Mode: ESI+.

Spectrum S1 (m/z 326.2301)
#1 86.096,1.000 C5H12N+
#2 93.069,0.337 C7H9+
#3 107.085,0.325 C8H11+
#4 132.100,0.572 C6H14NO2+
#5 133.100,0.925 C10H13+
#6 135.116,0.376 C10H15+
#7 149.131,0.296 C11H17+
#8 151.110,0.276 C10H15O+
#9 159.116,0.373 C12H15+
#10 177.126,0.339 C12H17O+
ID: Ion formula C18H32NO4+; adduct and structure open. Likely class: Carboxylic acids and derivatives. (p = 1.00). RT 295 s.
Structure candidates for C18H31NO4 [M+H]+, most likely first: 21% N-<9,10-dihydrojasmonoyl>-(S)-isoleucine, CCCCCC1C(=O)CCC1CC(=O)NC(C(=O)O)C(C)CC | 79% not listed

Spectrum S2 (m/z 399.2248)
#1 107.048,0.252 C7H7O+
#2 108.080,0.214 C7H10N+
#3 150.090,0.186 C9H12NO+
#4 168.100,1.000 C9H14NO2+
#5 169.103,0.098
#6 214.121,0.234 C14H16NO+
#7 274.142,0.466 C16H20NO3+
#8 275.145,0.080
#9 275.172,0.096 C16H23N2O2+
#10 293.183,0.078 C16H25N2O3+
ID: Likely formula C23H30N2O4 ([M+H]+, ion C23H31N2O4+). (p = 0.95). RT 300 s.

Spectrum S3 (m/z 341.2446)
#1 133.100,0.399 C10H13+
#2 145.100,0.397 C11H13+
#3 159.115,0.458 C12H15+
#4 171.115,0.979 C13H15+
#5 173.131,0.545 C13H17+
#6 185.131,0.416 C14H17+
#7 199.146,0.505 C15H19+
#8 233.151,0.404 C15H21O2+
#9 281.223,0.479 C21H29+ loss of C2H4O2
#10 341.244,1.000 C23H33O2+ precursor
ID: Ion formula C23H33O2+; adduct and structure open. (p = 1.00). RT 300 s.

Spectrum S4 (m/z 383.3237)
#1 72.080,0.088 C4H10N+
#2 95.085,0.080 C7H11+
#3 107.084,0.078 C8H11+
#4 109.100,0.070 C8H13+
#5 119.085,0.064 C9H11+
#6 330.277,0.082 C22H36NO+ loss of 2 H2O + NH3
#7 348.287,1.000 C22H38NO2+ loss of H2O + NH3
#8 349.290,0.244
#9 365.313,0.443 C22H41N2O2+ loss of H2O
#10 366.314,0.118
ID: Likely formula C22H42N2O3 ([M+H]+, ion C22H43N2O3+). (p = 0.85). RT 302 s.

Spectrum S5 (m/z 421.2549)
#1 93.069,0.273 C7H9+
#2 95.085,0.291 C7H11+
#3 133.100,0.464 C10H13+
#4 145.099,0.444 C11H13+
#5 147.115,0.253 C11H15+
#6 159.115,0.331 C12H15+
#7 199.146,0.284 C15H19+
#8 321.219,0.329 C23H29O+
#9 339.228,0.858 C23H31O2+ loss of CH6O4
#10 403.244,1.000 C24H35O5+ loss of H2O
ID: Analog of Digitoxigenin (CC12CCC(O)CC1CCC1C2CCC2(C)C(C3=CC(=O)OC3)CCC12O); mass difference +46.0055, +CH2O2. Formula C24H36O6, [M+H]+. The link is tentative. RT 303 s.

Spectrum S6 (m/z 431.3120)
#1 95.085,0.392 C7H11+
#2 133.100,0.324 C10H13+
#3 145.100,0.441 C11H13+
#4 147.115,0.464 C11H15+
#5 159.116,0.723 C12H15+
#6 161.130,0.546 C12H17+
#7 173.130,0.470 C13H17+
#8 213.163,0.326 C16H21+
#9 395.290,0.317 C27H39O2+ loss of 2 H2O
#10 413.301,1.000 C27H41O3+ loss of H2O
ID: Ion formula C27H43O4+; adduct and structure open. (p = 1.00). RT 304 s.

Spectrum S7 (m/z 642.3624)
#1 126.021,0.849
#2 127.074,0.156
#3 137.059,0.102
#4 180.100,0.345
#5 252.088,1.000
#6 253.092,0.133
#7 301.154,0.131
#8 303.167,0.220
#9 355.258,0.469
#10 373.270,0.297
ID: Unassigned. RT 305 s.

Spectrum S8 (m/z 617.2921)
#1 180.100,0.213 C10H14NO2+
#2 246.110,0.162 C14H16NO3+
#3 265.131,0.467 C17H17N2O+
#4 285.158,0.321 C17H21N2O2+
#5 311.136,0.668
#6 312.140,0.211
#7 430.209,1.000
#8 431.212,0.302
#9 540.002,0.327
#10 599.281,0.166 C34H39N4O6+ loss of H2O
ID: Likely formula C34H40N4O7 ([M+H]+, ion C34H41N4O7+). (p = 0.94). RT 308 s.
Structure candidates for C34H40N4O7 [M+H]+, most likely first: 11% C=CC1=C(C)C(Cc2[nH]c(C3c4[nH]c(Cc5[nH]c(C=O)c(C)c5CC)c(C)c4C(O)C3C(=O)O)c(CCC(=O)O)c2C)NC1=O (in silico) | 89% not listed

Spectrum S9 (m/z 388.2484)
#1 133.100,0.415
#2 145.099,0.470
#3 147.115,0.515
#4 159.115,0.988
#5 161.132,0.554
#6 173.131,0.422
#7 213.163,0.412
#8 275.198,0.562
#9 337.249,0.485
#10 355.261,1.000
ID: Not annotated. RT 310 s.

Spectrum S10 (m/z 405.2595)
#1 105.069,0.431 C8H9+
#2 133.100,0.419 C10H13+
#3 135.115,0.398 C10H15+
#4 145.099,0.638 C11H13+
#5 147.115,0.568 C11H15+
#6 159.115,0.561 C12H15+
#7 341.244,1.000
#8 351.229,0.567 C24H31O2+ loss of 3 H2O
#9 369.239,0.763 C24H33O3+ loss of 2 H2O
#10 387.249,0.784 C24H35O4+ loss of H2O
ID: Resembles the [M+H-2H2O]+ spectrum of 1beta,3alpha,7alpha-Trihydroxy-5beta-cholan-24-oic Acid (CC(CCC(=O)O)C1CCC2C3C(O)CC4CC(O)CC(O)C4(C)C3CCC12C, m/z 373.2737); the precursor differs by +O2. That gives C24H37O5+. Suggests two more oxygens. The formula is firmer than the structure. RT 313 s.

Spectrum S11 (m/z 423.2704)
#1 95.084,0.292 C7H11+
#2 133.100,0.311 C10H13+
#3 145.099,0.447 C11H13+
#4 147.115,0.406 C11H15+
#5 159.115,0.353 C12H15+
#6 199.146,0.284 C15H19+
#7 323.234,0.471 C23H31O+
#8 341.244,0.845 C23H33O2+ loss of CH6O4
#9 351.229,0.417 C24H31O2+ loss of H8O4
#10 405.260,1.000 C24H37O5+ loss of H2O
ID: Likely formula C24H38O6 ([M+H]+, ion C24H39O6+). (p = 0.94). RT 316 s.

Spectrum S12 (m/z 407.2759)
#1 107.085,0.220 C8H11+
#2 135.116,0.178 C10H15+
#3 145.100,0.237 C11H13+
#4 147.115,0.261 C11H15+
#5 159.115,0.271 C12H15+
#6 161.131,0.205 C12H17+
#7 175.110,0.193 C12H15O+
#8 229.155,0.192 C16H21O+
#9 335.232,0.426 C24H31O+ loss of H8O4
#10 353.243,1.000 C24H33O2+ loss of 3 H2O
ID: Level 3: related to the [M+H]+ ion of a known compound, CC(CCC(=O)O)C1CCC2C3CC(=O)C4CC(=O)CCC4(C)C3CCC12C, with +H2O (+18.0106 Da). Ion formula C24H39O5+. The scaffold is a hypothesis. RT 319 s.

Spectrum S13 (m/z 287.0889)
#1 119.048,0.141 C8H7O+
#2 133.063,0.076
#3 147.042,0.435 C9H7O2+
#4 153.016,0.415
#5 161.058,0.183
#6 167.032,1.000 C8H7O4+
#7 168.035,0.066
#8 287.089,0.209 C16H15O5+ precursor
ID: Level 3: C16H14O5 | [M+H]+ | Sakuranetin or isomer | COc1cc(O)c2c(c1)OC(c1ccc(O)cc1)CC2=O. RT 319 s.

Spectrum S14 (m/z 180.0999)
#1 106.063,0.359 C7H8N+ loss of C3H6O2
#2 107.069,0.078
#3 110.095,0.064 C7H12N+ loss of C3H2O2
#4 120.080,1.000 C8H10N+ loss of C2H4O2
#5 121.087,0.825
#6 122.091,0.062
#7 134.096,0.122 C9H12N+ loss of CH2O2
#8 138.089,0.113 C8H12NO+ loss of C2H2O
#9 162.089,0.105 C10H12NO+ loss of H2O
#10 180.099,0.262 C10H14NO2+ precursor
ID: Ion formula C10H14NO2+; adduct and structure open. Likely class: Pyridines and derivatives. (p = 1.00). RT 328 s.

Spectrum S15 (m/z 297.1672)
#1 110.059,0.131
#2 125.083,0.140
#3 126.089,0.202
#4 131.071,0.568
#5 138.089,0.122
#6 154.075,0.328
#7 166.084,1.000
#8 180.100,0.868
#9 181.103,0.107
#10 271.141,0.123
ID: No confident match or formula. RT 330 s.

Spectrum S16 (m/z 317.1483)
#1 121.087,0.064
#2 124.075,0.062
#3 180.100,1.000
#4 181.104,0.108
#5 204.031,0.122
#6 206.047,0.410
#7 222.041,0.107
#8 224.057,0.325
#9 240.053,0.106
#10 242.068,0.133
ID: Unassigned. RT 331 s.

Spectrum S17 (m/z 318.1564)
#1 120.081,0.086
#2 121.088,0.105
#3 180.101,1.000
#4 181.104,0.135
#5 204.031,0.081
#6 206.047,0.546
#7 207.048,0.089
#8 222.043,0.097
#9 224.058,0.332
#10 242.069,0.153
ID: Unassigned. RT 332 s.

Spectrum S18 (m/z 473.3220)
#1 109.100,0.100 C8H13+
#2 133.099,0.225 C10H13+
#3 137.095,0.102 C9H13O+
#4 145.100,0.129 C11H13+
#5 147.116,0.120 C11H15+
#6 149.094,0.100 C10H13O+
#7 165.089,1.000 C10H13O2+
#8 203.104,0.103 C13H15O2+
#9 205.120,0.386 C13H17O2+
#10 243.136,0.107 C16H19O2+
ID: Ion formula C29H45O5+; adduct and structure open. Likely class: Prenol lipids. (p = 1.00). RT 341 s.
Structure candidates for C29H44O5 [M+H]+, most likely first: 5% COc1cc(C)c(OC)c(CC=C(C)CC(O)C=C(C)CCCC(C)C(=O)CC2OC2(C)C)c1 | 4% COc1cc(C)c(OC)c(CC=C(C)CC(=O)C=C(C)CCCC(C)C(=O)CCC(C)(C)O)c1 | 4% COc1cc(C)c(OC)c(CC=C(C)CC(O)C=C(C)CCC=C(C)C2CC(O)C(C)(C)O2)c1 | 3% COc1cc(C)c(OC)c(CC=C(C)CC(=O)CC2(C)CCCC2(C)C(=O)CCC(C)(C)O)c1 | 3% COc1cc(C)c(OC)c(CC=C(C)CC(=O)C=C(C)CCC=C(C)CCC(O)C(C)(C)O)c1 | 81% not listed

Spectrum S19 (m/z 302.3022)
#1 70.064,0.039
#2 88.074,0.083
#3 102.091,0.023
#4 106.084,0.061
#5 113.060,0.023
#6 119.084,0.023
#7 180.099,0.029
#8 258.271,0.040
#9 284.291,0.195 C18H38NO+ loss of H2O
#10 302.302,1.000 C18H40NO2+ precursor
ID: Ion formula C18H40NO2+; adduct and structure open. (p = 0.99). RT 356 s.

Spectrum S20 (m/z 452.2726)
#1 121.100,0.049 C9H13+
#2 123.039,0.077
#3 123.079,0.074 C8H11O+
#4 135.116,0.053 C10H15+
#5 137.130,0.053 C10H17+
#6 155.008,0.065 C3H8O5P+
#7 215.179,0.052 C16H23+
#8 280.261,0.138 C18H34NO+
#9 311.255,1.000 C19H35O3+
#10 312.258,0.164
ID: lysophosphatidylethanolamine; LPE 16:1; C21H42NO7P; [M+H]+. Double-bond position and branching are not determined. RT 368 s.

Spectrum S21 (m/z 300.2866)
#1 79.054,0.056 C6H7+
#2 93.068,0.068 C7H9+
#3 95.084,0.107 C7H11+
#4 109.100,0.072 C8H13+
#5 252.265,0.501 C17H34N+ loss of CH4O2
#6 253.270,0.083
#7 264.266,0.492 C18H34N+ loss of 2 H2O
#8 265.268,0.074
#9 282.276,1.000 C18H36NO+ loss of H2O
#10 283.279,0.135
ID: Level 3: related to SPB 17:1;O2, with +CH2 (+14.0157 Da). So [M+H]+ of C18H37NO2. The formula is firmer than the structure. RT 369 s.

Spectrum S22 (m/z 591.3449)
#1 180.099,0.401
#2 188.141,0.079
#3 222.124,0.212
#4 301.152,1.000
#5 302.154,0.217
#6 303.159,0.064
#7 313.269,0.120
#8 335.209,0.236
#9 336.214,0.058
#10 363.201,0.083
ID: Unassigned. RT 383 s.

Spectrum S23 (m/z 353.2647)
#1 97.100,0.125 C7H13+
#2 123.078,0.069
#3 195.138,0.069 C12H19O2+
#4 237.181,0.117 C15H25O2+
#5 251.198,0.080 C16H27O2+
#6 279.262,0.085
#7 307.259,1.000 C20H35O2+ loss of CH2O2
#8 308.261,0.168
#9 335.254,0.552 C21H35O3+ loss of H2O
#10 336.257,0.125
ID: Likely formula C21H36O4 ([M+H]+, ion C21H37O4+). (p = 0.95). RT 407 s.

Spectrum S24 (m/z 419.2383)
#1 95.084,0.141 C7H11+
#2 123.115,0.104 C9H15+
#3 161.132,0.076 C12H17+
#4 169.084,0.089 C9H13O3+
#5 181.084,0.095 C10H13O3+
#6 197.078,1.000 C10H13O4+
#7 198.082,0.099
#8 219.098,0.084 C13H15O3+
#9 231.100,0.117 C14H15O3+
#10 235.095,0.118 C13H15O4+
ID: Ion formula C24H35O6+; adduct and structure open. (p = 0.99). RT 415 s.

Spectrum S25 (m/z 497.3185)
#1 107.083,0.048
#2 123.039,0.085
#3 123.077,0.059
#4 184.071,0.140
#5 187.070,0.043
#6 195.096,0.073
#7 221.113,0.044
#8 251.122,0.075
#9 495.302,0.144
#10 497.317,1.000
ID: No confident match or formula. RT 416 s.

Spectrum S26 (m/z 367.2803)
#1 121.099,0.069 C9H13+
#2 125.058,0.073 C7H9O2+
#3 195.135,0.077 C12H19O2+
#4 237.183,0.146 C15H25O2+
#5 265.213,0.073 C17H29O2+
#6 293.280,0.074 C20H37O+ loss of C2H2O3
#7 321.275,1.000 C21H37O2+ loss of CH2O2
#8 322.279,0.209
#9 349.270,0.658 C22H37O3+ loss of H2O
#10 350.272,0.129
ID: Likely formula C22H38O4 ([M+H]+, ion C22H39O4+). (p = 0.94). RT 421 s.

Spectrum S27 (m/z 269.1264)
#1 194.081,0.204
#2 195.089,0.149 C13H11N2+ loss of C3H6O2
#3 201.089,0.236 C13H13O2+ loss of C3H4N2
#4 202.097,0.381
#5 209.105,1.000 C14H13N2+ loss of C2H4O2
#6 210.109,0.260
#7 216.112,0.340
#8 218.110,0.339
#9 230.111,0.144
#10 239.114,0.709 C15H15N2O+ loss of CH2O
ID: C16H17N2O2+ fits the precursor and fragments; [M+H]+ of C16H16N2O2. Structure not assigned. RT 436 s.

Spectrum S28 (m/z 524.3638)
#1 86.096,0.042 C5H12N+
#2 104.105,0.238 C5H14NO+
#3 124.998,0.043 C2H6O4P+
#4 184.071,1.000 C5H15NO4P+
#5 185.074,0.063
#6 341.300,0.044 C21H41O3+
#7 506.353,0.054 C26H53NO6P+ loss of H2O
#8 524.364,0.209 C26H55NO7P+ precursor
ID: Ion formula C26H55NO7P+; adduct and structure open. Likely class: Glycerophospholipids. (p = 1.00). RT 437 s.

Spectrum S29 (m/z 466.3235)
#1 155.008,0.066 C3H8O5P+
#2 294.312,1.000 C20H40N+
#3 295.315,0.269
#4 312.322,0.311 C20H42NO+
#5 313.325,0.072
#6 392.287,0.064 C20H43NO4P+ loss of C3H6O2
#7 448.310,0.050 C23H47NO5P+ loss of H2O
#8 466.323,0.087 C23H49NO6P+ precursor
ID: Likely formula C23H48NO6P ([M+H]+, ion C23H49NO6P+). (p = 0.97). RT 439 s.
Structure candidates for C23H48NO6P [M+H]+, most likely first: 9% CCCCCCCCC=CCCCCCCCCNCCOP(=O)(O)OCC(O)CO (in silico) | 91% not listed

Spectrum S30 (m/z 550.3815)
#1 104.106,0.240 C5H14NO+
#2 123.040,0.222
#3 181.080,0.105
#4 184.071,1.000 C5H15NO4P+
#5 185.073,0.088
#6 193.080,0.097
#7 197.075,0.100
#8 209.077,0.102
#9 255.116,0.119
#10 550.382,0.288 C28H57NO7P+ precursor
ID: Level 3: LPC 20:1 | C28H56NO7P | [M+H]+. The chain is known only by its carbons and double bonds. RT 447 s.

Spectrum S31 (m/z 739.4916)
#1 86.095,0.637 C5H12N+
#2 116.069,0.597
#3 120.079,0.555 C8H10N+
#4 233.161,0.208
#5 263.135,0.922
#6 264.140,0.225
#7 346.272,0.289
#8 459.351,1.000
#9 460.354,0.272
#10 477.364,0.162
ID: Likely formula C42H66N4O7 ([M+H]+, ion C42H67N4O7+). Likely class: Carboxylic acids and derivatives. (p = 0.94). RT 470 s.

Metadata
Source: Mus musculus
Mass spectrometer: maXis
Preparation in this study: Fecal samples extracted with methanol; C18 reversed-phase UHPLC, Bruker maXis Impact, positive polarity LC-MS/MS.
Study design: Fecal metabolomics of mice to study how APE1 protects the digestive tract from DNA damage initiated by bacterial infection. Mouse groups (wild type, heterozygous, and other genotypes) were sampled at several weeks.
Material: feces
Method: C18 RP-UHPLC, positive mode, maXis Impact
Extract: methanol
Title: SEED Mouse Fecal
